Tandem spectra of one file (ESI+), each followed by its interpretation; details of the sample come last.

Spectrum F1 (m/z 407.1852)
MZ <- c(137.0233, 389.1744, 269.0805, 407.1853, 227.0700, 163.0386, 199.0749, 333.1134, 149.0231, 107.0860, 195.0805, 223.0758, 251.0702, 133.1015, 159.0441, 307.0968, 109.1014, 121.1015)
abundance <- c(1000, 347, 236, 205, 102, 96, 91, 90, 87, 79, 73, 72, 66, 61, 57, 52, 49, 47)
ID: Composition C25H27O5+; not identified further. RT = 3.1 min.
Fragment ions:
  107.0860 C8H11+
  109.1014 C8H13+
  121.1015 C9H13+
  133.1015 C10H13+
  137.0233 C7H5O3+
  149.0231 C8H5O3+
  159.0441 C10H7O2+
  163.0386 C9H7O3+
  195.0805 C14H11O+
  223.0758 C15H11O2+
  251.0702 C16H11O3+
  307.0968 C19H15O4+
  333.1134 C21H17O4+ (C4H10O lost)
  407.1853 precursor

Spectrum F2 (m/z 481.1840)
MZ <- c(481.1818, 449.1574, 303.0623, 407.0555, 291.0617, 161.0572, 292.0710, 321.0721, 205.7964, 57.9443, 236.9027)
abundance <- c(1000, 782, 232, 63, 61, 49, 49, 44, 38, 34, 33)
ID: No confident match or formula. RT = 3.0 min

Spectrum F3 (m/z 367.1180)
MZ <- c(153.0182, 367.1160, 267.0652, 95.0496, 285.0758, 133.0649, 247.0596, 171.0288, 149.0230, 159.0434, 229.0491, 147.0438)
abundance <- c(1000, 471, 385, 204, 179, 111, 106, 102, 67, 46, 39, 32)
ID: Composition C21H19O6+; not identified further. RT = 3.1 min.
Fragment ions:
  95.0496 C6H7O+
  133.0649 C9H9O+
  149.0230 C8H5O3+
  153.0182 C7H5O4+
  171.0288 C7H7O5+
  267.0652 C16H11O4+
  285.0758 C16H13O5+ (C5H6O lost)
  367.1160 precursor

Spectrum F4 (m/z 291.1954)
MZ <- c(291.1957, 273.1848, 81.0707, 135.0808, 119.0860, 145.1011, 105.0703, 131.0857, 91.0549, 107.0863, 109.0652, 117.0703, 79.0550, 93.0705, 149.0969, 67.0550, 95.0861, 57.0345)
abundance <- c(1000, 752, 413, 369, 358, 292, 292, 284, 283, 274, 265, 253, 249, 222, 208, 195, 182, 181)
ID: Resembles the [M+H-2H2O]+ spectrum of FA 18:2;O3 (m/z 293.2111); the precursor differs by -H2. That gives C18H27O3+. The scaffold is a hypothesis. RT = 3.2 min.
Fragment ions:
  67.0550 C5H7+
  79.0550 C6H7+
  81.0707 C6H9+
  91.0549 C7H7+
  93.0705 C7H9+
  95.0861 C7H11+
  105.0703 C8H9+
  107.0863 C8H11+
  109.0652 C7H9O+
  117.0703 C9H9+
  119.0860 C9H11+
  131.0857 C10H11+
  135.0808 C9H11O+
  145.1011 C11H13+
  149.0969 C10H13O+
  273.1848 C18H25O2+ (H2O lost)
  291.1957 precursor

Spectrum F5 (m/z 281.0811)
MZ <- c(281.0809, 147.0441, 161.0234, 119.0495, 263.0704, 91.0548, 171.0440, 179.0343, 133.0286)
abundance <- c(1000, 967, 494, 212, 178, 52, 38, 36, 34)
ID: Composition C17H13O4+; not identified further. RT = 3.2 min.
Fragment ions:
  91.0548 C7H7+
  119.0495 C8H7O+
  147.0441 C9H7O2+
  161.0234 C9H5O3+
  263.0704 C17H11O3+ (H2O lost)
  281.0809 precursor

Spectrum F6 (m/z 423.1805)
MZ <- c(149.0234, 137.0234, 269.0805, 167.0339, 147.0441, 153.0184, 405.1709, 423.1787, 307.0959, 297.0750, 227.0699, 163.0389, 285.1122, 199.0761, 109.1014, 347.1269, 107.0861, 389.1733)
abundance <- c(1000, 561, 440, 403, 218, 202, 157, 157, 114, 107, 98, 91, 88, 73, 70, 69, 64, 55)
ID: Composition C25H27O6+; not identified further. Possibly formed in the source. RT = 3.1 min.
Fragment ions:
  107.0861 C8H11+
  109.1014 C8H13+
  137.0234 C7H5O3+
  147.0441 C9H7O2+
  149.0234 C8H5O3+
  153.0184 C7H5O4+
  163.0389 C9H7O3+
  167.0339 C8H7O4+
  199.0761 C13H11O2+
  285.1122 C17H17O4+
  405.1709 C25H25O5+ (H2O lost)
  423.1787 precursor

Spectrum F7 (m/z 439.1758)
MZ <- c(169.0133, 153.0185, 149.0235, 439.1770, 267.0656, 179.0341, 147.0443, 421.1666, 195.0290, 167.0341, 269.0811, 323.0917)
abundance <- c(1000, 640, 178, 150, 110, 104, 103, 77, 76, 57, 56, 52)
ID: Likely formula C25H26O7 ([M+H]+, ion C25H27O7+). RT = 3.1 min.
Fragment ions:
  147.0443 C9H7O2+
  149.0235 C8H5O3+
  153.0185 C7H5O4+
  167.0341 C8H7O4+
  169.0133 C7H5O5+
  179.0341 C9H7O4+
  195.0290 C9H7O5+
  267.0656 C16H11O4+
  269.0811 C16H13O4+
  323.0917 C19H15O5+
  421.1666 C25H25O6+ (H2O lost)
  439.1770 precursor

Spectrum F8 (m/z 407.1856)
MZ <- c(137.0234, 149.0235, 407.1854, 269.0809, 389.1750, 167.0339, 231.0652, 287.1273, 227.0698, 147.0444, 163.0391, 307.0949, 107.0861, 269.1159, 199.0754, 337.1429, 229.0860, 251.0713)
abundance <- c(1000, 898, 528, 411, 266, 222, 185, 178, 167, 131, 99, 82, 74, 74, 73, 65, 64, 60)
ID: Composition C25H27O5+; not identified further. Possibly formed in the source. RT = 3.2 min.
Fragment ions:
  107.0861 C8H11+
  137.0234 C7H5O3+
  147.0444 C9H7O2+
  149.0235 C8H5O3+
  163.0391 C9H7O3+
  167.0339 C8H7O4+
  199.0754 C13H11O2+
  229.0860 C14H13O3+
  231.0652 C13H11O4+
  251.0713 C16H11O3+
  269.0809 C16H13O4+
  389.1750 C25H25O4+ (H2O lost)
  407.1854 precursor

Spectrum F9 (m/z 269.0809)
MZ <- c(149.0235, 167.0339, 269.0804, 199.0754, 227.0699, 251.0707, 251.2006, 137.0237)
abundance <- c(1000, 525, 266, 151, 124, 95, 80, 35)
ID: Composition C16H13O4+; not identified further. RT = 3.2 min.
Fragment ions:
  149.0235 C8H5O3+
  167.0339 C8H7O4+
  199.0754 C13H11O2+ (C3H2O2 lost)
  251.0707 C16H11O3+ (H2O lost)
  269.0804 precursor

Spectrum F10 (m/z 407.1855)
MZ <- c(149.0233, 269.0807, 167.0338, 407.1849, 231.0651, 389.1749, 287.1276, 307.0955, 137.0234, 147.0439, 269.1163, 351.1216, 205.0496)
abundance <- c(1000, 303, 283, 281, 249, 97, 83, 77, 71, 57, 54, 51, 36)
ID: Composition C25H27O5+; not identified further. RT = 3.1 min.
Fragment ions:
  137.0234 C7H5O3+
  147.0439 C9H7O2+
  149.0233 C8H5O3+
  167.0338 C8H7O4+
  231.0651 C13H11O4+
  269.0807 C16H13O4+
  389.1749 C25H25O4+ (H2O lost)
  407.1849 precursor

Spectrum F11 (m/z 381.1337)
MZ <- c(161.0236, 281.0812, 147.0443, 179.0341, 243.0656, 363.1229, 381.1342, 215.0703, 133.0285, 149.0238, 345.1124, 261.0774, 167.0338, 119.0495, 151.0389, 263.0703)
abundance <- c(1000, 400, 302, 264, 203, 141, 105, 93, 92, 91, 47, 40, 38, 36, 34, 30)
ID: Composition C22H21O6+; not identified further. RT = 3.1 min.
Fragment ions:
  133.0285 C8H5O2+
  147.0443 C9H7O2+
  149.0238 C8H5O3+
  161.0236 C9H5O3+
  179.0341 C9H7O4+
  215.0703 C13H11O3+
  243.0656 C14H11O4+
  261.0774 C14H13O5+
  281.0812 C17H13O4+
  345.1124 C22H17O4+ (2 H2O lost)
  363.1229 C22H19O5+ (H2O lost)
  381.1342 precursor

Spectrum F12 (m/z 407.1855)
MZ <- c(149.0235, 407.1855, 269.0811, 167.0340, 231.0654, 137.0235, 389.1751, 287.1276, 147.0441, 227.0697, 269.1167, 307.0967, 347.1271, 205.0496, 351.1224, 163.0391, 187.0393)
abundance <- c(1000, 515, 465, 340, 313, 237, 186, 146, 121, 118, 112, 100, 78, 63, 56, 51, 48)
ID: Composition C25H27O5+; not identified further. RT = 3.2 min.
Fragment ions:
  137.0235 C7H5O3+
  147.0441 C9H7O2+
  149.0235 C8H5O3+
  163.0391 C9H7O3+
  167.0340 C8H7O4+
  187.0393 C11H7O3+
  205.0496 C11H9O4+
  231.0654 C13H11O4+
  269.0811 C16H13O4+
  307.0967 C19H15O4+
  389.1751 C25H25O4+ (H2O lost)
  407.1855 precursor

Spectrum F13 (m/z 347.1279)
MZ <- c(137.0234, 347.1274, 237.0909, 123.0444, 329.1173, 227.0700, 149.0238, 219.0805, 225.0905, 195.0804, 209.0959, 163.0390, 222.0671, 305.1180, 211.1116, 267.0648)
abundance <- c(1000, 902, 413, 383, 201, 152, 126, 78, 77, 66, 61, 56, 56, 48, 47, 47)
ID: Likely formula C22H18O4 ([M+H]+, ion C22H19O4+). RT = 3.2 min.
Fragment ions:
  123.0444 C7H7O2+
  137.0234 C7H5O3+
  149.0238 C8H5O3+
  163.0390 C9H7O3+
  195.0804 C14H11O+
  209.0959 C15H13O+
  211.1116 C15H15O+
  219.0805 C16H11O+
  237.0909 C16H13O2+
  305.1180 C20H17O3+ (C2H2O lost)
  329.1173 C22H17O3+ (H2O lost)
  347.1274 precursor

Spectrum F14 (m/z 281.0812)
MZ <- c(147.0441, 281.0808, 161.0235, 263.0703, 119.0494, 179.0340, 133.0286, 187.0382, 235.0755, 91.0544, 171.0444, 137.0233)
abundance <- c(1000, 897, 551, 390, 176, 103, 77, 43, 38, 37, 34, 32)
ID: Composition C17H13O4+; not identified further. Likely class: Linear 1,3-diarylpropanoids. Possibly an in-source product of F11. RT = 3.1 min.
Fragment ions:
  119.0494 C8H7O+
  133.0286 C8H5O2+
  147.0441 C9H7O2+
  161.0235 C9H5O3+
  179.0340 C9H7O4+
  263.0703 C17H11O3+ (H2O lost)
  281.0808 precursor

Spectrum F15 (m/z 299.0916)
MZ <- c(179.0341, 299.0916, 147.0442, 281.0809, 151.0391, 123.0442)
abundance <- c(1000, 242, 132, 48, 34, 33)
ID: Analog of 2',4-Dihydroxychalcone (O=C(C=Cc1ccc(O)cc1)c1ccccc1O); mass difference +58.0055, +C2H2O2. That gives C17H14O5 ([M+H]+). The scaffold is a hypothesis. RT = 3.2 min.
Fragment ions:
  123.0442 C7H7O2+
  147.0442 C9H7O2+
  151.0391 C8H7O3+
  179.0341 C9H7O4+
  281.0809 C17H13O4+ (H2O lost)
  299.0916 precursor

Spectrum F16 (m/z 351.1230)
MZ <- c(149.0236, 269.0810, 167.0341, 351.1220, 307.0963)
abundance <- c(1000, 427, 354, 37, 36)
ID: Tentative composition C21H19O5+. RT = 3.2 min.
Fragment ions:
  149.0236 C8H5O3+
  167.0341 C8H7O4+
  269.0810 C16H13O4+ (C5H6O lost)
  351.1220 precursor

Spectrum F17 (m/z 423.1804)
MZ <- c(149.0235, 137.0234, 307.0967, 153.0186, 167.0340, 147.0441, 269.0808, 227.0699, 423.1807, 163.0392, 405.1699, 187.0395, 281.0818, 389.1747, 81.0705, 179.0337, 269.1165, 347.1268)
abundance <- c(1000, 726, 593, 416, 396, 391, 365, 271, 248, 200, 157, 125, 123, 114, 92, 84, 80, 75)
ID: Composition C25H27O6+; not identified further. Possibly formed in the source. RT = 3.2 min.
Fragment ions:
  81.0705 C6H9+
  137.0234 C7H5O3+
  147.0441 C9H7O2+
  149.0235 C8H5O3+
  153.0186 C7H5O4+
  163.0392 C9H7O3+
  167.0340 C8H7O4+
  179.0337 C9H7O4+
  187.0395 C11H7O3+
  269.0808 C16H13O4+
  281.0818 C17H13O4+
  307.0967 C19H15O4+
  405.1699 C25H25O5+ (H2O lost)
  423.1807 precursor

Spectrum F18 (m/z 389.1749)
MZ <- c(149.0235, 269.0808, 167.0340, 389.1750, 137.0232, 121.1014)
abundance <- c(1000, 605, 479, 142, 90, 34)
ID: Tentative composition C25H25O4+. May be an in-source fragment of F12. RT = 3.2 min.
Fragment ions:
  137.0232 C7H5O3+
  149.0235 C8H5O3+
  167.0340 C8H7O4+
  269.0808 C16H13O4+
  389.1750 precursor

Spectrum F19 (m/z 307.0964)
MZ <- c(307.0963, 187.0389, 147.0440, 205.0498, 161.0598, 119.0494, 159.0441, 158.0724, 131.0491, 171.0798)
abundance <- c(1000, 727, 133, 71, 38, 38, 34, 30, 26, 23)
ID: Level 3: related to the [M+H]+ ion of Isobavachromene, CC1(C)C=Cc2c(ccc(C(=O)C=Cc3ccc(O)cc3)c2O)O1, with -CH4 (-16.0313 Da). Likely C19H14O4, observed as [M+H]+. The formula is firmer than the structure. RT = 3.1 min.
Fragment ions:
  119.0494 C8H7O+
  131.0491 C9H7O+
  147.0440 C9H7O2+
  159.0441 C10H7O2+
  161.0598 C10H9O2+
  187.0389 C11H7O3+
  307.0963 precursor

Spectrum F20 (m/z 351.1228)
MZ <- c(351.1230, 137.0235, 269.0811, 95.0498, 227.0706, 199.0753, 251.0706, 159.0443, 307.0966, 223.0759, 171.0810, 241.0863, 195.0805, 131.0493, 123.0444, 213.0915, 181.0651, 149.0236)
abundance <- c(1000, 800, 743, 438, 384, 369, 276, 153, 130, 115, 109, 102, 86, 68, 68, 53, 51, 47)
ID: Composition C21H19O5+; not identified further. RT = 3.1 min.
Fragment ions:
  95.0498 C6H7O+
  123.0444 C7H7O2+
  131.0493 C9H7O+
  137.0235 C7H5O3+
  149.0236 C8H5O3+
  159.0443 C10H7O2+
  171.0810 C12H11O+
  181.0651 C13H9O+
  195.0805 C14H11O+
  199.0753 C13H11O2+
  213.0915 C14H13O2+
  223.0759 C15H11O2+
  227.0706 C14H11O3+
  241.0863 C15H13O3+
  251.0706 C16H11O3+
  269.0811 C16H13O4+ (C5H6O lost)
  307.0966 C19H15O4+ (C2H4O lost)
  351.1230 precursor

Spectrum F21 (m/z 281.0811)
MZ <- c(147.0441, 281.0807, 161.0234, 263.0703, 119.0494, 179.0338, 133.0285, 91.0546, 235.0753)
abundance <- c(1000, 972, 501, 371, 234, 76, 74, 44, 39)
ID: Composition C17H13O4+; not identified further. Likely class: Linear 1,3-diarylpropanoids. RT = 3.1 min.
Fragment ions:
  91.0546 C7H7+
  119.0494 C8H7O+
  133.0285 C8H5O2+
  147.0441 C9H7O2+
  161.0234 C9H5O3+
  179.0338 C9H7O4+
  263.0703 C17H11O3+ (H2O lost)
  281.0807 precursor

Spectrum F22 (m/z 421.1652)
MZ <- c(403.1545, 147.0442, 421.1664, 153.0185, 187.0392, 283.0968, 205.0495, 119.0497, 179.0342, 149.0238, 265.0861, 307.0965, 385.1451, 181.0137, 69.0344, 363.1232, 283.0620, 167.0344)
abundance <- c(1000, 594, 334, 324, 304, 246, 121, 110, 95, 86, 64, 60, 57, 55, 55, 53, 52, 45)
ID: Composition C25H25O6+; not identified further. RT = 3.0 min.
Fragment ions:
  69.0344 C4H5O+
  119.0497 C8H7O+
  147.0442 C9H7O2+
  149.0238 C8H5O3+
  153.0185 C7H5O4+
  167.0344 C8H7O4+
  179.0342 C9H7O4+
  181.0137 C8H5O5+
  187.0392 C11H7O3+
  205.0495 C11H9O4+
  265.0861 C17H13O3+
  283.0620 C16H11O5+
  283.0968 C17H15O4+
  307.0965 C19H15O4+
  363.1232 C22H19O5+ (C3H6O lost)
  385.1451 C25H21O4+ (2 H2O lost)
  403.1545 C25H23O5+ (H2O lost)
  421.1664 precursor

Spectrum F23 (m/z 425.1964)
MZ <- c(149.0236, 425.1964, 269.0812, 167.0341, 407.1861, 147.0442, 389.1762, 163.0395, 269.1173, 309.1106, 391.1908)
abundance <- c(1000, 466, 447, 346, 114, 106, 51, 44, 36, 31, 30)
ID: Composition C25H29O6+; not identified further. RT = 3.1 min.
Fragment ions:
  147.0442 C9H7O2+
  149.0236 C8H5O3+
  163.0395 C9H7O3+
  167.0341 C8H7O4+
  269.0812 C16H13O4+
  389.1762 C25H25O4+ (2 H2O lost)
  407.1861 C25H27O5+ (H2O lost)
  425.1964 precursor

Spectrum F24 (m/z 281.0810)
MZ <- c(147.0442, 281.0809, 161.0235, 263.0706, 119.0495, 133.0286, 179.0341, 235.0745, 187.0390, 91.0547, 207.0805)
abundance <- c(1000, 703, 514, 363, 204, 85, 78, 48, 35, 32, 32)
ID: Composition C17H13O4+; not identified further. RT = 3.2 min.
Fragment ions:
  119.0495 C8H7O+
  133.0286 C8H5O2+
  147.0442 C9H7O2+
  161.0235 C9H5O3+
  179.0341 C9H7O4+
  263.0706 C17H11O3+ (H2O lost)
  281.0809 precursor

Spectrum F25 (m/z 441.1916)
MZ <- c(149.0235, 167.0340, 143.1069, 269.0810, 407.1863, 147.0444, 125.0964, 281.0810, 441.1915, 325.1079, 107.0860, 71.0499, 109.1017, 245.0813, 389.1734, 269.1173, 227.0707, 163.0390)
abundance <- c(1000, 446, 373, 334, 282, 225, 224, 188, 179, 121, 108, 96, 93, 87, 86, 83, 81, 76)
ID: Likely formula C25H28O7 ([M+H]+, ion C25H29O7+). RT = 3.0 min.
Fragment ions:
  71.0499 C4H7O+
  107.0860 C8H11+
  109.1017 C8H13+
  125.0964 C8H13O+
  143.1069 C8H15O2+
  147.0444 C9H7O2+
  149.0235 C8H5O3+
  163.0390 C9H7O3+
  167.0340 C8H7O4+
  227.0707 C14H11O3+
  245.0813 C14H13O4+
  269.0810 C16H13O4+
  269.1173 C17H17O3+
  281.0810 C17H13O4+
  325.1079 C19H17O5+
  441.1915 precursor

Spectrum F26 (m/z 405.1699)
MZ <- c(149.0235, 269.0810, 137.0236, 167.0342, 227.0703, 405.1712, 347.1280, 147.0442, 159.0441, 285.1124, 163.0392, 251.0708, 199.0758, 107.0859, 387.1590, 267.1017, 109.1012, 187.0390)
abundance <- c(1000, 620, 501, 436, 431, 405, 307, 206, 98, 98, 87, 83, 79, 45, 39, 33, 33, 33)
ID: Composition C25H25O5+; not identified further. RT = 3.2 min.
Fragment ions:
  107.0859 C8H11+
  137.0236 C7H5O3+
  147.0442 C9H7O2+
  149.0235 C8H5O3+
  159.0441 C10H7O2+
  163.0392 C9H7O3+
  167.0342 C8H7O4+
  199.0758 C13H11O2+
  227.0703 C14H11O3+
  251.0708 C16H11O3+
  269.0810 C16H13O4+
  285.1124 C17H17O4+
  347.1280 C22H19O4+ (C3H6O lost)
  405.1712 precursor

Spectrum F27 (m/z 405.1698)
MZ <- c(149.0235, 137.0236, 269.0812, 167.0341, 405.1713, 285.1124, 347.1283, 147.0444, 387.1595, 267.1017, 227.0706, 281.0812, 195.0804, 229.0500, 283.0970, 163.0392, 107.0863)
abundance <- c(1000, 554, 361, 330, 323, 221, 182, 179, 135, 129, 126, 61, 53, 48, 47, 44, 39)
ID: Composition C25H25O5+; not identified further. RT = 3.2 min.
Fragment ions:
  137.0236 C7H5O3+
  147.0444 C9H7O2+
  149.0235 C8H5O3+
  163.0392 C9H7O3+
  167.0341 C8H7O4+
  195.0804 C14H11O+
  227.0706 C14H11O3+
  229.0500 C13H9O4+
  267.1017 C17H15O3+
  269.0812 C16H13O4+
  281.0812 C17H13O4+
  283.0970 C17H15O4+
  285.1124 C17H17O4+
  347.1283 C22H19O4+ (C3H6O lost)
  387.1595 C25H23O4+ (H2O lost)
  405.1713 precursor

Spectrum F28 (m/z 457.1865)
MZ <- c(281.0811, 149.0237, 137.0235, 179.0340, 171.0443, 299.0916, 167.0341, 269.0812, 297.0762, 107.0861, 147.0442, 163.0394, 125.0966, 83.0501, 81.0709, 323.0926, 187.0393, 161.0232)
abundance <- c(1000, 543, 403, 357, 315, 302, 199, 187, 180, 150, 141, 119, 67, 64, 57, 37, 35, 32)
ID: Composition C25H29O8+; not identified further. RT = 3.0 min.
Fragment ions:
  81.0709 C6H9+
  83.0501 C5H7O+
  107.0861 C8H11+
  125.0966 C8H13O+
  137.0235 C7H5O3+
  147.0442 C9H7O2+
  149.0237 C8H5O3+
  163.0394 C9H7O3+
  167.0341 C8H7O4+
  171.0443 C11H7O2+
  179.0340 C9H7O4+
  269.0812 C16H13O4+
  281.0811 C17H13O4+
  297.0762 C17H13O5+
  299.0916 C17H15O5+

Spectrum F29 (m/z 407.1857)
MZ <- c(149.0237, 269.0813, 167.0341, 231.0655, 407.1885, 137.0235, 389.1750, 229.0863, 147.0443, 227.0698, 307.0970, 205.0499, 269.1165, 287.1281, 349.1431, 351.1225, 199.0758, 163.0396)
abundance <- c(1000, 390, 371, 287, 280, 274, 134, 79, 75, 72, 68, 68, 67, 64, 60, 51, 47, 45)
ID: Composition C25H27O5+; not identified further. RT = 3.1 min.
Fragment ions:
  137.0235 C7H5O3+
  147.0443 C9H7O2+
  149.0237 C8H5O3+
  163.0396 C9H7O3+
  167.0341 C8H7O4+
  199.0758 C13H11O2+
  205.0499 C11H9O4+
  229.0863 C14H13O3+
  231.0655 C13H11O4+
  269.0813 C16H13O4+
  287.1281 C17H19O4+
  307.0970 C19H15O4+
  389.1750 C25H25O4+ (H2O lost)
  407.1885 precursor

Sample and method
Species: Baliospermum solanifolium
Acquired on: Q Exactive
Run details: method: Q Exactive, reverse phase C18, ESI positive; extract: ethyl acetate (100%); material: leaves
Project: sdiv ecometabolomics toydataset
Keywords: ecometabolomics
